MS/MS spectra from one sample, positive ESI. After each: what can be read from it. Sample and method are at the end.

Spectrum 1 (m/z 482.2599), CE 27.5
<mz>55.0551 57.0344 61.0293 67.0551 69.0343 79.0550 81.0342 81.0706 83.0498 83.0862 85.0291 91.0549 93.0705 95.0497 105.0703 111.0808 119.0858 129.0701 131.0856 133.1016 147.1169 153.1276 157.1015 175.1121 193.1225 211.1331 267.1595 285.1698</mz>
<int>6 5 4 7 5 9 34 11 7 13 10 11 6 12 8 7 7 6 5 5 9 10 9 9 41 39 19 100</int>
Ion C21H40NO11+, likely [M+NH4]+ of C21H36O11; structure open.
Assigned peaks: 285.1698 C15H25O5+ loss of C6H15NO6; 211.1331 C12H19O3+; 193.1225 C12H17O2+; 175.1121 C12H15O+; 157.1015 C12H13+; 153.1276 C10H17O+; 147.1169 C11H15+; 133.1016 C10H13+; 131.0856 C10H11+; 129.0701 C10H9+; 119.0858 C9H11+; 111.0808 C7H11O+; 105.0703 C8H9+; 95.0497 C6H7O+; 93.0705 C7H9+; 91.0549 C7H7+; 85.0291 C4H5O2+; 83.0862 C6H11+; 83.0498 C5H7O+; 81.0706 C6H9+; 81.0342 C5H5O+; 79.0550 C6H7+; 69.0343 C4H5O+; 67.0551 C5H7+; 61.0293 C2H5O2+; 57.0344 C3H5O+; 55.0551 C4H7+

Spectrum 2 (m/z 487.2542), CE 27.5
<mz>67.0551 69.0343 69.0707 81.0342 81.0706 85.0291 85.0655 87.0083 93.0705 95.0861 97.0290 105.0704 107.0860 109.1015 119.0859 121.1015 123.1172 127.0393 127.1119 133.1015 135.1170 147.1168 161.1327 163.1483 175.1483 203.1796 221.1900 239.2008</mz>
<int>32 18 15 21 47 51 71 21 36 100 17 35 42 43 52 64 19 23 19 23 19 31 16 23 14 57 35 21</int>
Ion formula C24H39O10+; adduct and structure open.
Assigned peaks: 239.2008 C15H27O2+; 221.1900 C15H25O+; 203.1796 C15H23+; 175.1483 C13H19+; 163.1483 C12H19+; 161.1327 C12H17+; 147.1168 C11H15+; 135.1170 C10H15+; 133.1015 C10H13+; 127.1119 C8H15O+; 127.0393 C6H7O3+; 123.1172 C9H15+; 121.1015 C9H13+; 119.0859 C9H11+; 109.1015 C8H13+; 107.0860 C8H11+; 105.0704 C8H9+; 97.0290 C5H5O2+; 95.0861 C7H11+; 93.0705 C7H9+; 87.0083 C3H3O3+; 85.0655 C5H9O+; 85.0291 C4H5O2+; 81.0706 C6H9+; 81.0342 C5H5O+; 69.0707 C5H9+; 69.0343 C4H5O+; 67.0551 C5H7+

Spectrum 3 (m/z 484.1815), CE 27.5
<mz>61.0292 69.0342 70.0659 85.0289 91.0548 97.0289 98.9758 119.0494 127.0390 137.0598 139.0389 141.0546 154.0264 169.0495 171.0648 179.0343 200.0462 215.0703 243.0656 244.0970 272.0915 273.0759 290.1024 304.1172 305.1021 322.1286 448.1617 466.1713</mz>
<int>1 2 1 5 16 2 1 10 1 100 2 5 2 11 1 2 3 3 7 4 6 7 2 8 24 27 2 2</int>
Ion formula C22H30NO11+; adduct and structure open.
Assigned peaks: 322.1286 C16H20NO6+ loss of C6H10O5; 305.1021 C16H17O6+ loss of C6H13NO5; 273.0759 C15H13O5+; 243.0656 C14H11O4+; 169.0495 C8H9O4+; 141.0546 C7H9O3+; 137.0598 C8H9O2+; 119.0494 C8H7O+; 91.0548 C7H7+; 85.0289 C4H5O2+

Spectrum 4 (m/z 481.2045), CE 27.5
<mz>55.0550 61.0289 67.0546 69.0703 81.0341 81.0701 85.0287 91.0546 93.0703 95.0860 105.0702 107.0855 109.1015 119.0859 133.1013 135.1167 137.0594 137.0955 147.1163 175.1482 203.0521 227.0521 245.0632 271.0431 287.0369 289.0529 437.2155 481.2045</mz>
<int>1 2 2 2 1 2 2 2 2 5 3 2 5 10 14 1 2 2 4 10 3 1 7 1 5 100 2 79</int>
Ion C22H34NaO10+, likely [M+Na]+ of C22H34O10; structure open.
Assigned peaks: 481.2045 precursor; 289.0529 C9H14NaO9+ loss of C13H20O; 245.0632 C8H14NaO7+; 175.1482 C13H19+; 133.1013 C10H13+; 119.0859 C9H11+; 109.1015 C8H13+; 95.0860 C7H11+

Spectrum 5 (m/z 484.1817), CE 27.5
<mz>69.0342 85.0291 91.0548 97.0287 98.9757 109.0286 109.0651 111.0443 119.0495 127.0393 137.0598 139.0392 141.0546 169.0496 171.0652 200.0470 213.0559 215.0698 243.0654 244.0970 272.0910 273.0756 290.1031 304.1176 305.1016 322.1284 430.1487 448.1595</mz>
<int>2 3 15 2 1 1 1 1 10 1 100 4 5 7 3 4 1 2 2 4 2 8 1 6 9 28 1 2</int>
Ion formula C22H30NO11+; adduct and structure open.
Assigned peaks: 244.0970 C14H14NO3+; 169.0496 C8H9O4+; 141.0546 C7H9O3+; 137.0598 C8H9O2+; 119.0495 C8H7O+; 91.0548 C7H7+

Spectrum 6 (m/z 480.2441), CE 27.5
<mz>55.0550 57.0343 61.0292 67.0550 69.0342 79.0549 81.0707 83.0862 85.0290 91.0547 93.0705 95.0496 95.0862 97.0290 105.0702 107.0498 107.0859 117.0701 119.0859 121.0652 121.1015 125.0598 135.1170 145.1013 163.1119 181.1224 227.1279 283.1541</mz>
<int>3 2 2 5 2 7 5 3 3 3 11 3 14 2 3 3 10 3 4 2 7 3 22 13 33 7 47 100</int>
Ion C21H38NO11+, likely [M+NH4]+ of C21H34O11; structure open.
Assigned peaks: 283.1541 C15H23O5+ loss of C6H15NO6; 227.1279 C12H19O4+; 181.1224 C11H17O2+; 163.1119 C11H15O+; 145.1013 C11H13+; 135.1170 C10H15+; 121.1015 C9H13+; 119.0859 C9H11+; 107.0859 C8H11+; 95.0862 C7H11+; 93.0705 C7H9+; 81.0707 C6H9+; 79.0549 C6H7+; 67.0550 C5H7+

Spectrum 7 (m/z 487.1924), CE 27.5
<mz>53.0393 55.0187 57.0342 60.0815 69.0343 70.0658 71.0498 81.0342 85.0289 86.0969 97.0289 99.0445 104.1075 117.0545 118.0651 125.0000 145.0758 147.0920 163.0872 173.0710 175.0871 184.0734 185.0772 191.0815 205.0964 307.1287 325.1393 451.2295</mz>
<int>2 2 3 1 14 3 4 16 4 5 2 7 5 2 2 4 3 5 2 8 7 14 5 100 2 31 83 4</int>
Ion formula C21H31N2O11+; adduct and structure open.
Assigned peaks: 325.1393 C15H21N2O6+ loss of C6H10O5; 191.0815 C10H11N2O2+; 184.0734 C9H12O4+•; 175.0871 C10H11N2O+; 173.0710 C10H9N2O+; 147.0920 C9H11N2+; 104.1075 C5H14NO+; 99.0445 C5H7O2+; 86.0969 C5H12N+; 85.0289 C4H5O2+; 81.0342 C5H5O+; 71.0498 C4H7O+; 69.0343 C4H5O+

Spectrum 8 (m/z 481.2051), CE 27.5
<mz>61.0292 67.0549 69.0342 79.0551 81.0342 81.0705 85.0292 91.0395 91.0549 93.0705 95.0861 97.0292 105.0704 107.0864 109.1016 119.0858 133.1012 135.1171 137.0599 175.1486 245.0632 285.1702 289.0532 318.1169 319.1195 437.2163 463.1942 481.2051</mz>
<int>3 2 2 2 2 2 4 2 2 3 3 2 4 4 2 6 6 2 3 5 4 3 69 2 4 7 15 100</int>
Ion C22H34NaO10+, likely [M+Na]+ of C22H34O10; structure open.
Assigned peaks: 481.2051 precursor; 463.1942 C22H32NaO9+ loss of H2O; 437.2163 C21H34NaO8+ loss of CO2; 289.0532 C9H14NaO9+ loss of C13H20O; 285.1702 C15H25O5+ loss of C7H9NaO5; 245.0632 C8H14NaO7+; 175.1486 C13H19+; 133.1012 C10H13+; 119.0858 C9H11+; 107.0864 C8H11+; 105.0704 C8H9+; 95.0861 C7H11+; 93.0705 C7H9+; 85.0292 C4H5O2+; 61.0292 C2H5O2+

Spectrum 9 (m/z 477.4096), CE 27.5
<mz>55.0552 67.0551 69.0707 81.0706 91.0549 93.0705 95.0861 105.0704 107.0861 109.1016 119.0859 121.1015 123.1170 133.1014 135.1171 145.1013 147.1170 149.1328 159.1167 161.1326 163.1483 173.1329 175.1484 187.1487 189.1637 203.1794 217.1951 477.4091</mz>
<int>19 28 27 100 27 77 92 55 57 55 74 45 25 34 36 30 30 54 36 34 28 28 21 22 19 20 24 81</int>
Level 4: C34H53O+.
Assigned peaks: 477.4091 precursor; 217.1951 C16H25+; 203.1794 C15H23+; 189.1637 C14H21+; 187.1487 C14H19+; 175.1484 C13H19+; 173.1329 C13H17+; 163.1483 C12H19+; 161.1326 C12H17+; 159.1167 C12H15+; 149.1328 C11H17+; 147.1170 C11H15+; 145.1013 C11H13+; 135.1171 C10H15+; 133.1014 C10H13+; 123.1170 C9H15+; 121.1015 C9H13+; 119.0859 C9H11+; 109.1016 C8H13+; 107.0861 C8H11+; 105.0704 C8H9+; 95.0861 C7H11+; 93.0705 C7H9+; 91.0549 C7H7+; 81.0706 C6H9+; 69.0707 C5H9+; 67.0551 C5H7+; 55.0552 C4H7+

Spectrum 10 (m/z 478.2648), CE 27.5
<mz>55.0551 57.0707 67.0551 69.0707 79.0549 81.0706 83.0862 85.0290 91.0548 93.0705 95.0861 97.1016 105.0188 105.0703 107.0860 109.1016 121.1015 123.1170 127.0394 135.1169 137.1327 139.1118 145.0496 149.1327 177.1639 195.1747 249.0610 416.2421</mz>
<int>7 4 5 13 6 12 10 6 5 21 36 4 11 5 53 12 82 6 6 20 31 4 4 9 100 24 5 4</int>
Ion C22H40NO10+, likely [M+NH4]+ of C22H36O10; structure open.
Assigned peaks: 249.0610 C9H13O8+; 195.1747 C13H23O+; 177.1639 C13H21+; 149.1327 C11H17+; 137.1327 C10H17+; 135.1169 C10H15+; 127.0394 C6H7O3+; 123.1170 C9H15+; 121.1015 C9H13+; 109.1016 C8H13+; 107.0860 C8H11+; 105.0703 C8H9+; 105.0188 C3H5O4+; 97.1016 C7H13+; 95.0861 C7H11+; 93.0705 C7H9+; 91.0548 C7H7+; 85.0290 C4H5O2+; 83.0862 C6H11+; 81.0706 C6H9+; 79.0549 C6H7+; 69.0707 C5H9+; 67.0551 C5H7+; 55.0551 C4H7+

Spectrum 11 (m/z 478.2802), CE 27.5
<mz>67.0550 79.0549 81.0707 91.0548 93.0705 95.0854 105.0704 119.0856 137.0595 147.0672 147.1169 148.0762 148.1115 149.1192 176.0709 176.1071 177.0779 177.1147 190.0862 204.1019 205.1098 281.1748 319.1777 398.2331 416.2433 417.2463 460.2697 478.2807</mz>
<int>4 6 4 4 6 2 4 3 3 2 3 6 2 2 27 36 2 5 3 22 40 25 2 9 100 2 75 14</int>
Ion formula C26H40NO7+; adduct and structure open.
Assigned peaks: 478.2807 precursor; 460.2697 C26H38NO6+ loss of H2O; 416.2433 C24H34NO5+ loss of C2H6O2; 398.2331 C24H32NO4+ loss of C2H8O3; 281.1748 C16H25O4+ loss of C10H15NO3; 205.1098 C12H15NO2+•; 204.1019 C12H14NO2+; 176.1071 C11H14NO+; 176.0709 C10H10NO2+; 148.0762 C9H10NO+; 93.0705 C7H9+; 91.0548 C7H7+; 81.0707 C6H9+; 79.0549 C6H7+; 67.0550 C5H7+

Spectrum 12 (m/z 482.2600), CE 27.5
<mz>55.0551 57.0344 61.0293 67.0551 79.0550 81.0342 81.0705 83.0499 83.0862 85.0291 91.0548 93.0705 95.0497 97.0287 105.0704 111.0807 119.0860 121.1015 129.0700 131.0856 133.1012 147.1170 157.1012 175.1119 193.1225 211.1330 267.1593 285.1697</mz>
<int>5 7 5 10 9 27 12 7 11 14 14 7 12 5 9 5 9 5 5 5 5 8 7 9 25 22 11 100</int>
Ion C21H40NO11+, likely [M+NH4]+ of C21H36O11; structure open.
Assigned peaks: 285.1697 C15H25O5+ loss of C6H15NO6; 211.1330 C12H19O3+; 193.1225 C12H17O2+; 175.1119 C12H15O+; 157.1012 C12H13+; 147.1170 C11H15+; 133.1012 C10H13+; 131.0856 C10H11+; 129.0700 C10H9+; 121.1015 C9H13+; 119.0860 C9H11+; 111.0807 C7H11O+; 105.0704 C8H9+; 97.0287 C5H5O2+; 95.0497 C6H7O+; 93.0705 C7H9+; 91.0548 C7H7+; 85.0291 C4H5O2+; 83.0862 C6H11+; 83.0499 C5H7O+; 81.0705 C6H9+; 81.0342 C5H5O+; 79.0550 C6H7+; 67.0551 C5H7+; 61.0293 C2H5O2+; 57.0344 C3H5O+; 55.0551 C4H7+

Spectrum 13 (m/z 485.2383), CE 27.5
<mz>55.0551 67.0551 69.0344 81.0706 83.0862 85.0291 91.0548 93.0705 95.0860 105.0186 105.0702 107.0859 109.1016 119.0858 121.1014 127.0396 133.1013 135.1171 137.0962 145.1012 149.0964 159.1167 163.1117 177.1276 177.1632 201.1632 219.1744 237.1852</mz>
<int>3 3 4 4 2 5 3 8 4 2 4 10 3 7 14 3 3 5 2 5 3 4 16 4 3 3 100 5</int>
Ion formula C24H37O10+; adduct and structure open. Likely class: Prenol lipids.
Assigned peaks: 237.1852 C15H25O2+; 219.1744 C15H23O+; 177.1276 C12H17O+; 163.1117 C11H15O+; 159.1167 C12H15+; 145.1012 C11H13+; 135.1171 C10H15+; 121.1014 C9H13+; 119.0858 C9H11+; 107.0859 C8H11+; 93.0705 C7H9+; 85.0291 C4H5O2+; 81.0706 C6H9+; 69.0344 C4H5O+

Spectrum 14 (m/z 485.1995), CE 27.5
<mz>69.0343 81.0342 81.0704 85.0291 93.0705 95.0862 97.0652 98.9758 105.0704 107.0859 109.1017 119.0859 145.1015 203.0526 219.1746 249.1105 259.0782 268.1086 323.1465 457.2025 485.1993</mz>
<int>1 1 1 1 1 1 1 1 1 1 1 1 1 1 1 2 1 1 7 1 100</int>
Ion C21H34NaO11+, likely [M+Na]+ of C21H34O11; structure open.
Assigned peaks: 485.1993 precursor; 323.1465 C15H24NaO6+ loss of C6H10O5; 249.1105 C12H18NaO4+; 219.1746 C15H23O+; 203.0526 C6H12NaO6+; 145.1015 C11H13+; 119.0859 C9H11+; 109.1017 C8H13+; 107.0859 C8H11+; 105.0704 C8H9+; 97.0652 C6H9O+; 95.0862 C7H11+; 93.0705 C7H9+; 85.0291 C4H5O2+; 81.0704 C6H9+; 81.0342 C5H5O+; 69.0343 C4H5O+

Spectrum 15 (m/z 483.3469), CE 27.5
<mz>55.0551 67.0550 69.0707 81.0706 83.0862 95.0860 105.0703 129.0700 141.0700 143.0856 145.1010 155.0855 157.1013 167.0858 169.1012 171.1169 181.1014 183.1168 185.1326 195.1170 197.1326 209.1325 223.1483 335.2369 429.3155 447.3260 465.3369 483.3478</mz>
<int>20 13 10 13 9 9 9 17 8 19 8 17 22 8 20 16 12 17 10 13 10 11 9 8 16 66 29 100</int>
Ion formula C31H47O4+; adduct and structure open.
Assigned peaks: 483.3478 precursor; 465.3369 C31H45O3+ loss of H2O; 447.3260 C31H43O2+ loss of 2 H2O; 429.3155 C31H41O+ loss of 3 H2O; 335.2369 C24H31O+ loss of C7H16O3; 223.1483 C17H19+; 209.1325 C16H17+; 197.1326 C15H17+; 195.1170 C15H15+; 185.1326 C14H17+; 183.1168 C14H15+; 181.1014 C14H13+; 171.1169 C13H15+; 169.1012 C13H13+; 167.0858 C13H11+; 157.1013 C12H13+; 155.0855 C12H11+; 145.1010 C11H13+; 143.0856 C11H11+; 141.0700 C11H9+; 129.0700 C10H9+; 105.0703 C8H9+; 95.0860 C7H11+; 83.0862 C6H11+; 81.0706 C6H9+; 69.0707 C5H9+; 67.0550 C5H7+; 55.0551 C4H7+

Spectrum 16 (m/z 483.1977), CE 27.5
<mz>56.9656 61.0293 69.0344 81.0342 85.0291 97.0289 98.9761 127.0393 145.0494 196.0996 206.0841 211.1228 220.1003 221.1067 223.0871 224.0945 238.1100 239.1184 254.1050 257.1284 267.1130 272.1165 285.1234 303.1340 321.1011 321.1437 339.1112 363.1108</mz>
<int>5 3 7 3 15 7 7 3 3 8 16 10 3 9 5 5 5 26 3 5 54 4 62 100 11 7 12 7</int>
Ion C22H31N2O10+, likely [M+H]+ of C22H30N2O10; structure open.
Assigned peaks: 339.1112 C19H17NO5+•; 321.1011 C19H15NO4+•; 303.1340 C16H19N2O4+ loss of C6H12O6; 285.1234 C16H17N2O3+ loss of C6H14O7; 257.1284 C15H17N2O2+; 239.1184 C15H15N2O+; 223.0871 C14H11N2O+; 211.1228 C14H15N2+; 206.0841 C14H10N2+•; 97.0289 C5H5O2+; 85.0291 C4H5O2+; 69.0344 C4H5O+

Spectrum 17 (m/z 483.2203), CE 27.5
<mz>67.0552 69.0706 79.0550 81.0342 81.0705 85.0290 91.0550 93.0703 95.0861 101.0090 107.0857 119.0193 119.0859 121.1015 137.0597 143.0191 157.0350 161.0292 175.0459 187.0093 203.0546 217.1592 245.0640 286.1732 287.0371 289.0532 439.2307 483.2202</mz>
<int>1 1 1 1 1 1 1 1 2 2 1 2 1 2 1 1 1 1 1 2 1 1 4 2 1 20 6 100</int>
Ion C22H36NaO10+, likely [M+Na]+ of C22H36O10; structure open.
Assigned peaks: 483.2202 precursor; 439.2307 C21H36NaO8+ loss of CO2; 289.0532 C9H14NaO9+ loss of C13H22O; 245.0640 C8H14NaO7+; 217.1592 C15H21O+; 187.0093 C3H7O9+; 157.0350 C3H9O7+; 143.0191 C2H7O7+; 121.1015 C9H13+; 107.0857 C8H11+; 95.0861 C7H11+; 93.0703 C7H9+; 91.0550 C7H7+; 85.0290 C4H5O2+; 81.0705 C6H9+; 81.0342 C5H5O+; 79.0550 C6H7+; 69.0706 C5H9+; 67.0552 C5H7+

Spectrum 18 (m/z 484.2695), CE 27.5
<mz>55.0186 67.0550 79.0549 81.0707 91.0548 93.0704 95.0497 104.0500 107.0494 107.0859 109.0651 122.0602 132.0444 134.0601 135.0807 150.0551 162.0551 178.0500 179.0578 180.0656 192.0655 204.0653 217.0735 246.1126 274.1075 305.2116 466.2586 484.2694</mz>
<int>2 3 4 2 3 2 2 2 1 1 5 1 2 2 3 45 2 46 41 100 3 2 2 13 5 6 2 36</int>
Ion formula C28H38NO6+; adduct and structure open.
Assigned peaks: 484.2694 precursor; 305.2116 C19H29O3+ loss of C9H9NO3; 274.1075 C15H16NO4+; 246.1126 C14H16NO3+; 180.0656 C9H10NO3+; 179.0578 C9H9NO3+•; 178.0500 C9H8NO3+; 150.0551 C8H8NO2+; 109.0651 C7H9O+

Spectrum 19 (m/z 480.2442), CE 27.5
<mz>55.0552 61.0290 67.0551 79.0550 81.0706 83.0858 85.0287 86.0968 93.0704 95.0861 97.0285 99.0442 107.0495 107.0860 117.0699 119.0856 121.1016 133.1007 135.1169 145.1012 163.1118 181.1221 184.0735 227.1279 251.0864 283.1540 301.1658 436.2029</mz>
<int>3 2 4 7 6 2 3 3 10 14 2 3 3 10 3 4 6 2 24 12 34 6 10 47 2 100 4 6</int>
Ion C21H38NO11+, likely [M+NH4]+ of C21H34O11; structure open.
Assigned peaks: 301.1658 C15H25O6+ loss of C6H13NO5; 283.1540 C15H23O5+ loss of C6H15NO6; 227.1279 C12H19O4+; 184.0735 C9H12O4+•; 181.1221 C11H17O2+; 163.1118 C11H15O+; 145.1012 C11H13+; 135.1169 C10H15+; 121.1016 C9H13+; 119.0856 C9H11+; 107.0860 C8H11+; 95.0861 C7H11+; 93.0704 C7H9+; 81.0706 C6H9+; 79.0550 C6H7+; 67.0551 C5H7+

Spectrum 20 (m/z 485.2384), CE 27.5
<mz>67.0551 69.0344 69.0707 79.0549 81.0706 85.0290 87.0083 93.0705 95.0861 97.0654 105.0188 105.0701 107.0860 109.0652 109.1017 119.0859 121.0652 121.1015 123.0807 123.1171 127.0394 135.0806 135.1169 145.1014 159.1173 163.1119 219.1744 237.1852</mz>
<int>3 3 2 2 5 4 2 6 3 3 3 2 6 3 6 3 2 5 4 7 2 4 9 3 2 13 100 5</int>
Ion formula C24H37O10+; adduct and structure open. Likely class: Prenol lipids.
Assigned peaks: 237.1852 C15H25O2+; 219.1744 C15H23O+; 163.1119 C11H15O+; 135.1169 C10H15+; 135.0806 C9H11O+; 123.1171 C9H15+; 121.1015 C9H13+; 109.1017 C8H13+; 107.0860 C8H11+; 93.0705 C7H9+; 85.0290 C4H5O2+; 81.0706 C6H9+

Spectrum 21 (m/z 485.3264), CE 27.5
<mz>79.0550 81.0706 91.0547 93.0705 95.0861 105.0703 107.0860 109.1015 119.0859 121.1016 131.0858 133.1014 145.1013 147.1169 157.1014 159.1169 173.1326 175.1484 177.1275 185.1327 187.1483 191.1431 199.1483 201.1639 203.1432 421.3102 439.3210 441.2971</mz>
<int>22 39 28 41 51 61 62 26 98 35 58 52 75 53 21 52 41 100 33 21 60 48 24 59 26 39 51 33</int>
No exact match. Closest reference: Asiatic Acid, CC1CCC2(C(=O)O)CCC3(C)C(=CCC4C5(C)CC(O)C(O)C(C)(CO)C5CCC43C)C2C1C ([M+H-H2O]+ 471.3469), shifted by +13.9793 (+O -H2). That gives C30H45O5+. Most simply CH2 oxidized to a carbonyl, position undetermined. The formula is firmer than the structure.
Assigned peaks: 439.3210 C29H43O3+ loss of CH2O2; 421.3102 C29H41O2+ loss of CH2O2 + H2O; 203.1432 C14H19O+; 201.1639 C15H21+; 199.1483 C15H19+; 191.1431 C13H19O+; 187.1483 C14H19+; 177.1275 C12H17O+; 175.1484 C13H19+; 173.1326 C13H17+; 159.1169 C12H15+; 157.1014 C12H13+; 147.1169 C11H15+; 145.1013 C11H13+; 133.1014 C10H13+; 131.0858 C10H11+; 121.1016 C9H13+; 119.0859 C9H11+; 109.1015 C8H13+; 107.0860 C8H11+; 105.0703 C8H9+; 95.0861 C7H11+; 93.0705 C7H9+; 91.0547 C7H7+; 81.0706 C6H9+; 79.0550 C6H7+

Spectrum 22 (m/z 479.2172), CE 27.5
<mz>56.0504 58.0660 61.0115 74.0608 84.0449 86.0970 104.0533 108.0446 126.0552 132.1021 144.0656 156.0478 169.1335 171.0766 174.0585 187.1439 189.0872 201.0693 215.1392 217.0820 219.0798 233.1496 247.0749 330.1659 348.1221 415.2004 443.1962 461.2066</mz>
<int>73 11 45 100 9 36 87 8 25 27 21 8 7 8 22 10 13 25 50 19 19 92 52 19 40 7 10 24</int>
Ion C19H35N4O8S+, likely [M+H]+ of C19H34N4O8S; structure open.
Ranked candidates for C19H34N4O8S [M+H]+: CSCCC(N)C(=O)NC(CC(=O)O)C(=O)NC(C(=O)NC(CC(C)C)C(=O)O)C(C)O (in silico): 13%; CCC(C)C(NC(=O)C(NC(=O)C(CC(=O)O)NC(=O)C(N)CCSC)C(C)O)C(=O)O (in silico): 4%; something else: 83%
Assigned peaks: 461.2066 C19H33N4O7S+ loss of H2O; 443.1962 C19H31N4O6S+ loss of 2 H2O; 330.1659 C14H24N3O6+ loss of C5H11NO2S; 247.0749 C9H15N2O4S+; 233.1496 C10H21N2O4+; 217.0820 C8H13N2O5+; 215.1392 C10H19N2O3+; 201.0693 C8H13N2O2S+; 189.0872 C7H13N2O4+; 187.1439 C9H19N2O2+; 174.0585 C7H12NO2S+; 171.0766 C7H11N2O3+; 169.1335 C9H17N2O+; 156.0478 C7H10NOS+; 144.0656 C6H10NO3+; 132.1021 C6H14NO2+; 126.0552 C6H8NO2+; 108.0446 C6H6NO+; 104.0533 C4H10NS+; 86.0970 C5H12N+; 84.0449 C4H6NO+; 74.0608 C3H8NO+; 61.0115 C2H5S+; 58.0660 C3H8N+; 56.0504 C3H6N+

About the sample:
Source given for the study: Boehmeria nivea
Instrument: Q Exactive
Title: Reference metabolome of Boehmeria nivea, several tissues, redundant spectra removed
